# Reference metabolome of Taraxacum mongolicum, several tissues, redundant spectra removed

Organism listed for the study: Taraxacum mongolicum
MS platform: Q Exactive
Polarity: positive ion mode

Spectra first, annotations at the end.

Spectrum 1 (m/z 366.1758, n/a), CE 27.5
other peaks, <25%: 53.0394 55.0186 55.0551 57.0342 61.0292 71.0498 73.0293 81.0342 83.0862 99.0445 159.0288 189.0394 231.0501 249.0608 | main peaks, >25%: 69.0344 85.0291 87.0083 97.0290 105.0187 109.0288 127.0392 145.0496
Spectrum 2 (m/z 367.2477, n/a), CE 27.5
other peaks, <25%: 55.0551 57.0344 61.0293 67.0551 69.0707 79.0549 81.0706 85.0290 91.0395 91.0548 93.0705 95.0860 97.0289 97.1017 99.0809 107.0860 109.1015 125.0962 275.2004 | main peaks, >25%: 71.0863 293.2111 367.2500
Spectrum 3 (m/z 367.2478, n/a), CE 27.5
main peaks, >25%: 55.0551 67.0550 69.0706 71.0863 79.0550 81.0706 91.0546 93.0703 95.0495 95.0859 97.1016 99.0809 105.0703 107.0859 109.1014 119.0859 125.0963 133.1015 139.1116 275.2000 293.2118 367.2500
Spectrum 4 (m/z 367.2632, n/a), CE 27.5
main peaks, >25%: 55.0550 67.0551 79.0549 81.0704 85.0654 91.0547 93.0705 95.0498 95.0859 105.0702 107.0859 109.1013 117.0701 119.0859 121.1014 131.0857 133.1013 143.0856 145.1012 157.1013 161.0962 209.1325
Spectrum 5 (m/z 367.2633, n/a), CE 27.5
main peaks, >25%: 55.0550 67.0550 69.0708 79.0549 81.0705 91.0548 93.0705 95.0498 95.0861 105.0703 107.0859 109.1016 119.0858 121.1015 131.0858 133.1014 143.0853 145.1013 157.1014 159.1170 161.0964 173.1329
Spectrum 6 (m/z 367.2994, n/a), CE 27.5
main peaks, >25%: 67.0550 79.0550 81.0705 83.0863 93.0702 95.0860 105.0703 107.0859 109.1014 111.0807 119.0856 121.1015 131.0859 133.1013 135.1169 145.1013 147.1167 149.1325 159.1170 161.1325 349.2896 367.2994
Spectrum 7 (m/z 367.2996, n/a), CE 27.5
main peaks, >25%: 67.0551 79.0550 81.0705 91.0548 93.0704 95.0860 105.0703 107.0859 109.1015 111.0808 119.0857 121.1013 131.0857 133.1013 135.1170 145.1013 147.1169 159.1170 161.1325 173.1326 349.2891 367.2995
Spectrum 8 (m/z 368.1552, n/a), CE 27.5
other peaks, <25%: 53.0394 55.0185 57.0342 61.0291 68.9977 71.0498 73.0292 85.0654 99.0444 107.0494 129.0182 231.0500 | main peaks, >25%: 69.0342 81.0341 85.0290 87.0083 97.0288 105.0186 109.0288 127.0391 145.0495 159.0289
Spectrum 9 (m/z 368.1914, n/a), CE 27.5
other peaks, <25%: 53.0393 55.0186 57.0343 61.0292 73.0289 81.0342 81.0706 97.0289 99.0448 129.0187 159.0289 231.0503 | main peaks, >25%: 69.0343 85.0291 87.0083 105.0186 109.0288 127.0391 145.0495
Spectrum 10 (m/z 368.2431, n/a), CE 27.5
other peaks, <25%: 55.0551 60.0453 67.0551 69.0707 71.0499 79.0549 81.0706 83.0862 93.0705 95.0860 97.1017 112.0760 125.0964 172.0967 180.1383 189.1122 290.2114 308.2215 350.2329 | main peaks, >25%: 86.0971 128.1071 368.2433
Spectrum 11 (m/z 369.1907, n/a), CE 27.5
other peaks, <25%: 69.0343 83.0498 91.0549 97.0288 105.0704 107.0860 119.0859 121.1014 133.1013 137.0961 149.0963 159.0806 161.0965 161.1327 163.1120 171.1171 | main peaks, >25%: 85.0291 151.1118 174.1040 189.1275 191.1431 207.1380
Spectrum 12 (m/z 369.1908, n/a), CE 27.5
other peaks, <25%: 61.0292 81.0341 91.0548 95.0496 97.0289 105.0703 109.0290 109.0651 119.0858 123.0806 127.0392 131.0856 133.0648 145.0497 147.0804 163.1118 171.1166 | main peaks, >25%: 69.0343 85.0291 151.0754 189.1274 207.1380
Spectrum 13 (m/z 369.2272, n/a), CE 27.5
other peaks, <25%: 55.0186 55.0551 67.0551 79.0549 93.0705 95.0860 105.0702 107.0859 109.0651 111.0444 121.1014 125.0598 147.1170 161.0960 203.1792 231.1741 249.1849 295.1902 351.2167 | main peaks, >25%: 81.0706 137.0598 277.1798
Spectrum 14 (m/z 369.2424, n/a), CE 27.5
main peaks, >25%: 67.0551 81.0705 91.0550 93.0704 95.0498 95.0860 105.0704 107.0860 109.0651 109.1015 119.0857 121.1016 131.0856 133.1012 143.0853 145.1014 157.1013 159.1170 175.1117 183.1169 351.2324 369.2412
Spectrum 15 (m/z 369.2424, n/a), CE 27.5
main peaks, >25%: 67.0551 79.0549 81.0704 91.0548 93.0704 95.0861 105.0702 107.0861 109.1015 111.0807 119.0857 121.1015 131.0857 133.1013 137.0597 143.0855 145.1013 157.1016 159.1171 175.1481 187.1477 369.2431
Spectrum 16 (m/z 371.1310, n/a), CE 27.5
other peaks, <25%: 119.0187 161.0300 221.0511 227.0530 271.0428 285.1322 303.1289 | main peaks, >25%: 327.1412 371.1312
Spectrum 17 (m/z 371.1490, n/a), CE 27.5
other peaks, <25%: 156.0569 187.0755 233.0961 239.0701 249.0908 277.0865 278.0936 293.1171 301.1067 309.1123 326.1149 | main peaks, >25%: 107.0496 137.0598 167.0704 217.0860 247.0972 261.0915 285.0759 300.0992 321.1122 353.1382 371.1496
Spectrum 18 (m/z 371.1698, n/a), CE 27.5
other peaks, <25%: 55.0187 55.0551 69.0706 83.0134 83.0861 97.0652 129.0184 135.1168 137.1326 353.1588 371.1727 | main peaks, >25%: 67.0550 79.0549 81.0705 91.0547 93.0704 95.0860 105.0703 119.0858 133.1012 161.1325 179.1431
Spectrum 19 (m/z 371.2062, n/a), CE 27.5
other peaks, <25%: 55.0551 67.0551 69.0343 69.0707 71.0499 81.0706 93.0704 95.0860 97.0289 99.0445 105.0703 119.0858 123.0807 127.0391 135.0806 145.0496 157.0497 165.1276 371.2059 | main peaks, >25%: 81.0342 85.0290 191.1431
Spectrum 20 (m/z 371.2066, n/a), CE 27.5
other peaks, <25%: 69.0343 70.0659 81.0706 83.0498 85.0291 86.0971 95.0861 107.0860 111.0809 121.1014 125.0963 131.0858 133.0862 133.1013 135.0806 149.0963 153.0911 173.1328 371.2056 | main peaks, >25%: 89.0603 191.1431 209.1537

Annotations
1 (366.1758): Ion C15H28NO9+, likely [M+NH4]+ of C15H24O9; structure open.
Peak formulas, by exact mass: 53.0394 C4H5+ | 55.0186 C3H3O+ | 55.0551 C4H7+ | 57.0342 C3H5O+ | 61.0292 C2H5O2+ | 69.0344 C4H5O+ | 71.0498 C4H7O+ | 73.0293 C3H5O2+ | 81.0342 C5H5O+ | 83.0862 C6H11+ | 85.0291 C4H5O2+ | 87.0083 C3H3O3+ | 97.0290 C5H5O2+ | 99.0445 C5H7O2+ | 105.0187 C3H5O4+ | 109.0288 C6H5O2+ | 127.0392 C6H7O3+ | 145.0496 C6H9O4+ | 159.0288 C6H7O5+ | 189.0394 C7H9O6+ | 249.0608 C9H13O8+
Ranked candidates for C15H24O9 [M+NH4]+: 0.43 CCC=CCCOC1OC(COC(=O)CC(=O)O)C(O)C(O)C1O | 0.57 none of these
2 (367.2477): The ion is C21H35O5+.
Peak formulas, by exact mass: 55.0551 C4H7+ | 57.0344 C3H5O+ | 61.0293 C2H5O2+ | 67.0551 C5H7+ | 69.0707 C5H9+ | 71.0863 C5H11+ | 79.0549 C6H7+ | 81.0706 C6H9+ | 85.0290 C4H5O2+ | 91.0395 C3H7O3+ | 91.0548 C7H7+ | 93.0705 C7H9+ | 95.0860 C7H11+ | 97.0289 C5H5O2+ | 97.1017 C7H13+ | 99.0809 C6H11O+ | 107.0860 C8H11+ | 109.1015 C8H13+ | 125.0962 C8H13O+ | 275.2004 C18H27O2+ loss of C3H8O3 | 293.2111 C18H29O3+ loss of C3H6O2 | 367.2500 C21H35O5+ (precursor)
3 (367.2478): The ion is C21H35O5+.
Peak formulas, by exact mass: 55.0551 C4H7+ | 67.0550 C5H7+ | 69.0706 C5H9+ | 71.0863 C5H11+ | 79.0550 C6H7+ | 81.0706 C6H9+ | 91.0546 C7H7+ | 93.0703 C7H9+ | 95.0495 C6H7O+ | 95.0859 C7H11+ | 97.1016 C7H13+ | 99.0809 C6H11O+ | 105.0703 C8H9+ | 107.0859 C8H11+ | 109.1014 C8H13+ | 119.0859 C9H11+ | 125.0963 C8H13O+ | 133.1015 C10H13+ | 139.1116 C9H15O+ | 293.2118 C18H29O3+ loss of C3H6O2 | 367.2500 C21H35O5+ (precursor)
4 (367.2632): Level 3: related to the [M+H-H2O]+ ion of 21,21-O-dihydroophiobolin G, CC(C)=CC=CC(C)C1CCC2(C)CC3C(C)=CC(=O)C3C(CO)=CCC12, with +O (+15.9949 Da). Ion formula C25H35O2+. Reads as an extra oxygen (hydroxylated or oxidized form). The formula is firmer than the structure.
Peak formulas, by exact mass: 55.0550 C4H7+ | 67.0551 C5H7+ | 79.0549 C6H7+ | 81.0704 C6H9+ | 85.0654 C5H9O+ | 91.0547 C7H7+ | 93.0705 C7H9+ | 95.0498 C6H7O+ | 95.0859 C7H11+ | 105.0702 C8H9+ | 107.0859 C8H11+ | 109.1013 C8H13+ | 117.0701 C9H9+ | 119.0859 C9H11+ | 121.1014 C9H13+ | 131.0857 C10H11+ | 133.1013 C10H13+ | 143.0856 C11H11+ | 145.1012 C11H13+ | 157.1013 C12H13+ | 161.0962 C11H13O+ | 209.1325 C16H17+
5 (367.2633): The ion is C25H35O2+. Class: Prenol lipids.
Peak formulas, by exact mass: 55.0550 C4H7+ | 67.0550 C5H7+ | 69.0708 C5H9+ | 79.0549 C6H7+ | 81.0705 C6H9+ | 91.0548 C7H7+ | 93.0705 C7H9+ | 95.0498 C6H7O+ | 95.0861 C7H11+ | 105.0703 C8H9+ | 107.0859 C8H11+ | 109.1016 C8H13+ | 119.0858 C9H11+ | 121.1015 C9H13+ | 131.0858 C10H11+ | 133.1014 C10H13+ | 143.0853 C11H11+ | 145.1013 C11H13+ | 157.1014 C12H13+ | 159.1170 C12H15+ | 161.0964 C11H13O+ | 173.1329 C13H17+
Ranked candidates: 0.19 CC(C=O)=CC=CC=C(C)C=CC=C(C)C=CC1C(C)=CC(O)CC1(C)C as [M+H]+ | 0.08 CC(C=O)=CC=CC=C(C)C=CC=C(C)C=CC1(O)C(C)(C)CCCC1(C)O as [M+H-H2O]+ | 0.73 none of these
6 (367.2994): The ion is C26H39O+. Class: Steroids and steroid derivatives.
Peak formulas, by exact mass: 67.0550 C5H7+ | 79.0550 C6H7+ | 81.0705 C6H9+ | 83.0863 C6H11+ | 93.0702 C7H9+ | 95.0860 C7H11+ | 105.0703 C8H9+ | 107.0859 C8H11+ | 109.1014 C8H13+ | 111.0807 C7H11O+ | 119.0856 C9H11+ | 121.1015 C9H13+ | 131.0859 C10H11+ | 133.1013 C10H13+ | 135.1169 C10H15+ | 145.1013 C11H13+ | 147.1167 C11H15+ | 149.1325 C11H17+ | 159.1170 C12H15+ | 161.1325 C12H17+ | 349.2896 C26H37+ loss of H2O | 367.2994 C26H39O+ (precursor)
7 (367.2996): The ion is C26H39O+. Class: Steroids and steroid derivatives.
Peak formulas, by exact mass: 67.0551 C5H7+ | 79.0550 C6H7+ | 81.0705 C6H9+ | 91.0548 C7H7+ | 93.0704 C7H9+ | 95.0860 C7H11+ | 105.0703 C8H9+ | 107.0859 C8H11+ | 109.1015 C8H13+ | 111.0808 C7H11O+ | 119.0857 C9H11+ | 121.1013 C9H13+ | 131.0857 C10H11+ | 133.1013 C10H13+ | 135.1170 C10H15+ | 145.1013 C11H13+ | 147.1169 C11H15+ | 159.1170 C12H15+ | 161.1325 C12H17+ | 173.1326 C13H17+ | 349.2891 C26H37+ loss of H2O | 367.2995 C26H39O+ (precursor)
Ranked candidates for C26H42O3 [M+H-2H2O]+: 0.11 CCC(=O)CCC(C)C1CCC2C3C(O)C=C4CC(O)CCC4(C)C3CCC12C (in silico) | 0.05 CC12CCC(O)CC1=CCC1C2CCC2(C)C(CCCC3(O)CCOC3)CCC12 | 0.03 C=CC(=O)CCC(C)C1CCC2C3CC(O)C4CC(O)CCC4(C)C3CCC12C (in silico) | 0.81 none of these
8 (368.1552): Ion C14H26NO10+, likely [M+NH4]+ of C14H22O10; structure open.
Peak formulas, by exact mass: 53.0394 C4H5+ | 55.0185 C3H3O+ | 57.0342 C3H5O+ | 61.0291 C2H5O2+ | 68.9977 C3HO2+ | 69.0342 C4H5O+ | 71.0498 C4H7O+ | 73.0292 C3H5O2+ | 81.0341 C5H5O+ | 85.0290 C4H5O2+ | 85.0654 C5H9O+ | 87.0083 C3H3O3+ | 97.0288 C5H5O2+ | 99.0444 C5H7O2+ | 105.0186 C3H5O4+ | 107.0494 C7H7O+ | 109.0288 C6H5O2+ | 127.0391 C6H7O3+ | 129.0182 C5H5O4+ | 145.0495 C6H9O4+ | 159.0289 C6H7O5+
9 (368.1914): Ion C15H30NO9+, likely [M+NH4]+ of C15H26O9; structure open. Class: Fatty Acyls.
Peak formulas, by exact mass: 53.0393 C4H5+ | 55.0186 C3H3O+ | 57.0343 C3H5O+ | 61.0292 C2H5O2+ | 69.0343 C4H5O+ | 73.0289 C3H5O2+ | 81.0342 C5H5O+ | 81.0706 C6H9+ | 85.0291 C4H5O2+ | 87.0083 C3H3O3+ | 97.0289 C5H5O2+ | 99.0448 C5H7O2+ | 105.0186 C3H5O4+ | 109.0288 C6H5O2+ | 127.0391 C6H7O3+ | 129.0187 C5H5O4+ | 145.0495 C6H9O4+ | 159.0289 C6H7O5+
Ranked candidates for C15H26O9 [M+NH4]+: 0.18 CCCCCCOC1OC(COC(=O)CC(=O)O)C(O)C(O)C1O (in silico) | 0.82 none of these
10 (368.2431): The ion is C20H34NO5+.
Peak formulas, by exact mass: 55.0551 C4H7+ | 60.0453 C2H6NO+ | 67.0551 C5H7+ | 69.0707 C5H9+ | 71.0499 C4H7O+ | 79.0549 C6H7+ | 81.0706 C6H9+ | 83.0862 C6H11+ | 86.0971 C5H12N+ | 93.0705 C7H9+ | 95.0860 C7H11+ | 97.1017 C7H13+ | 112.0760 C6H10NO+ | 125.0964 C8H13O+ | 128.1071 C7H14NO+ | 172.0967 C8H14NO3+ | 180.1383 C11H18NO+ | 189.1122 C9H17O4+ | 290.2114 C18H28NO2+ loss of C2H6O3 | 350.2329 C20H32NO4+ loss of H2O | 368.2433 C20H34NO5+ (precursor)
11 (369.1907): The ion is C19H29O7+.
Peak formulas, by exact mass: 69.0343 C4H5O+ | 83.0498 C5H7O+ | 85.0291 C4H5O2+ | 91.0549 C7H7+ | 97.0288 C5H5O2+ | 105.0704 C8H9+ | 107.0860 C8H11+ | 119.0859 C9H11+ | 121.1014 C9H13+ | 133.1013 C10H13+ | 137.0961 C9H13O+ | 149.0963 C10H13O+ | 151.1118 C10H15O+ | 159.0806 C11H11O+ | 161.0965 C11H13O+ | 161.1327 C12H17+ | 163.1120 C11H15O+ | 171.1171 C13H15+ | 174.1040 C12H14O+• | 189.1275 C13H17O+ | 191.1431 C13H19O+ | 207.1380 C13H19O2+
12 (369.1908): The ion is C19H29O7+.
Peak formulas, by exact mass: 61.0292 C2H5O2+ | 69.0343 C4H5O+ | 81.0341 C5H5O+ | 85.0291 C4H5O2+ | 91.0548 C7H7+ | 95.0496 C6H7O+ | 97.0289 C5H5O2+ | 105.0703 C8H9+ | 109.0290 C6H5O2+ | 109.0651 C7H9O+ | 119.0858 C9H11+ | 123.0806 C8H11O+ | 127.0392 C6H7O3+ | 131.0856 C10H11+ | 133.0648 C9H9O+ | 145.0497 C6H9O4+ | 147.0804 C10H11O+ | 151.0754 C9H11O2+ | 163.1118 C11H15O+ | 171.1166 C13H15+ | 189.1274 C13H17O+ | 207.1380 C13H19O2+
13 (369.2272): The ion is C20H33O6+.
Peak formulas, by exact mass: 55.0186 C3H3O+ | 55.0551 C4H7+ | 67.0551 C5H7+ | 79.0549 C6H7+ | 81.0706 C6H9+ | 93.0705 C7H9+ | 95.0860 C7H11+ | 105.0702 C8H9+ | 107.0859 C8H11+ | 109.0651 C7H9O+ | 111.0444 C6H7O2+ | 121.1014 C9H13+ | 125.0598 C7H9O2+ | 137.0598 C8H9O2+ | 147.1170 C11H15+ | 161.0960 C11H13O+ | 203.1792 C15H23+ | 231.1741 C16H23O+ | 249.1849 C16H25O2+ | 277.1798 C17H25O3+ loss of C3H8O3 | 295.1902 C17H27O4+ loss of C3H6O2 | 351.2167 C20H31O5+ loss of H2O
14 (369.2424): The ion is C24H33O3+.
Peak formulas, by exact mass: 67.0551 C5H7+ | 81.0705 C6H9+ | 91.0550 C7H7+ | 93.0704 C7H9+ | 95.0498 C6H7O+ | 95.0860 C7H11+ | 105.0704 C8H9+ | 107.0860 C8H11+ | 109.0651 C7H9O+ | 109.1015 C8H13+ | 119.0857 C9H11+ | 121.1016 C9H13+ | 131.0856 C10H11+ | 133.1012 C10H13+ | 143.0853 C11H11+ | 145.1014 C11H13+ | 157.1013 C12H13+ | 159.1170 C12H15+ | 175.1117 C12H15O+ | 183.1169 C14H15+ | 351.2324 C24H31O2+ loss of H2O | 369.2412 C24H33O3+ (precursor)
15 (369.2424): The ion is C24H33O3+.
Peak formulas, by exact mass: 67.0551 C5H7+ | 79.0549 C6H7+ | 81.0704 C6H9+ | 91.0548 C7H7+ | 93.0704 C7H9+ | 95.0861 C7H11+ | 105.0702 C8H9+ | 107.0861 C8H11+ | 109.1015 C8H13+ | 111.0807 C7H11O+ | 119.0857 C9H11+ | 121.1015 C9H13+ | 131.0857 C10H11+ | 133.1013 C10H13+ | 137.0597 C8H9O2+ | 143.0855 C11H11+ | 145.1013 C11H13+ | 157.1016 C12H13+ | 159.1171 C12H15+ | 175.1481 C13H19+ | 187.1477 C14H19+ | 369.2431 C24H33O3+ (precursor)
16 (371.1310): Ion C15H24NaO9+, likely [M+Na]+ of C15H24O9; structure open. Class: Fatty Acyls.
Peak formulas, by exact mass: 227.0530 C8H12NaO6+ | 271.0428 C9H12NaO8+ | 285.1322 C12H22NaO6+ loss of C3H2O3 | 327.1412 C14H24NaO7+ loss of CO2 | 371.1312 C15H24NaO9+ (precursor)
Ranked candidates for C15H24O9 [M+Na]+: 0.45 CCC=CCCOC1OC(COC(=O)CC(=O)O)C(O)C(O)C1O | 0.55 none of these
17 (371.1490): The ion is C21H23O6+.
Peak formulas, by exact mass: 107.0496 C7H7O+ | 137.0598 C8H9O2+ | 156.0569 C11H8O+• | 167.0704 C9H11O3+ | 187.0755 C12H11O2+ | 217.0860 C13H13O3+ | 233.0961 C17H13O+ | 239.0701 C15H11O3+ | 247.0972 C14H15O4+ | 249.0908 C17H13O2+ | 261.0915 C18H13O2+ | 277.0865 C18H13O3+ loss of C3H10O3 | 278.0936 C18H14O3+• | 285.0759 C16H13O5+ loss of C5H10O | 293.1171 C19H17O3+ loss of C2H6O3 | 300.0992 C17H16O5+• | 309.1123 C19H17O4+ loss of C2H6O2 | 321.1122 C20H17O4+ loss of CH6O2 | 326.1149 C19H18O5+• | 353.1382 C21H21O5+ loss of H2O | 371.1496 C21H23O6+ (precursor)
18 (371.1698): Ion C18H27O8+, likely [M+H]+ of C18H26O8; structure open.
Peak formulas, by exact mass: 55.0187 C3H3O+ | 55.0551 C4H7+ | 67.0550 C5H7+ | 69.0706 C5H9+ | 79.0549 C6H7+ | 81.0705 C6H9+ | 83.0134 C4H3O2+ | 83.0861 C6H11+ | 91.0547 C7H7+ | 93.0704 C7H9+ | 95.0860 C7H11+ | 97.0652 C6H9O+ | 105.0703 C8H9+ | 119.0858 C9H11+ | 129.0184 C5H5O4+ | 133.1012 C10H13+ | 135.1168 C10H15+ | 137.1326 C10H17+ | 161.1325 C12H17+ | 179.1431 C12H19O+ | 371.1727 C18H27O8+ (precursor)
Ranked candidates for C18H26O8 [M+H]+: 0.45 C=CCCCCCCCCC1CC2(OC(=O)C(O)C2(O)C(=O)O)C(=O)O1 | 0.55 none of these
19 (371.2062): The ion is C19H31O7+.
Peak formulas, by exact mass: 55.0551 C4H7+ | 67.0551 C5H7+ | 69.0343 C4H5O+ | 69.0707 C5H9+ | 71.0499 C4H7O+ | 81.0342 C5H5O+ | 81.0706 C6H9+ | 85.0290 C4H5O2+ | 93.0704 C7H9+ | 95.0860 C7H11+ | 97.0289 C5H5O2+ | 99.0445 C5H7O2+ | 105.0703 C8H9+ | 119.0858 C9H11+ | 123.0807 C8H11O+ | 127.0391 C6H7O3+ | 135.0806 C9H11O+ | 145.0496 C6H9O4+ | 157.0497 C7H9O4+ | 165.1276 C11H17O+ | 191.1431 C13H19O+ | 371.2059 C19H31O7+ (precursor)
20 (371.2066): Ion C19H31O7+, likely [M+H]+ of C19H30O7; structure open.
Peak formulas, by exact mass: 69.0343 C4H5O+ | 81.0706 C6H9+ | 83.0498 C5H7O+ | 85.0291 C4H5O2+ | 89.0603 C4H9O2+ | 95.0861 C7H11+ | 107.0860 C8H11+ | 111.0809 C7H11O+ | 121.1014 C9H13+ | 125.0963 C8H13O+ | 131.0858 C10H11+ | 133.0862 C6H13O3+ | 133.1013 C10H13+ | 135.0806 C9H11O+ | 149.0963 C10H13O+ | 153.0911 C9H13O2+ | 173.1328 C13H17+ | 191.1431 C13H19O+ | 209.1537 C13H21O2+ | 371.2056 C19H31O7+ (precursor)
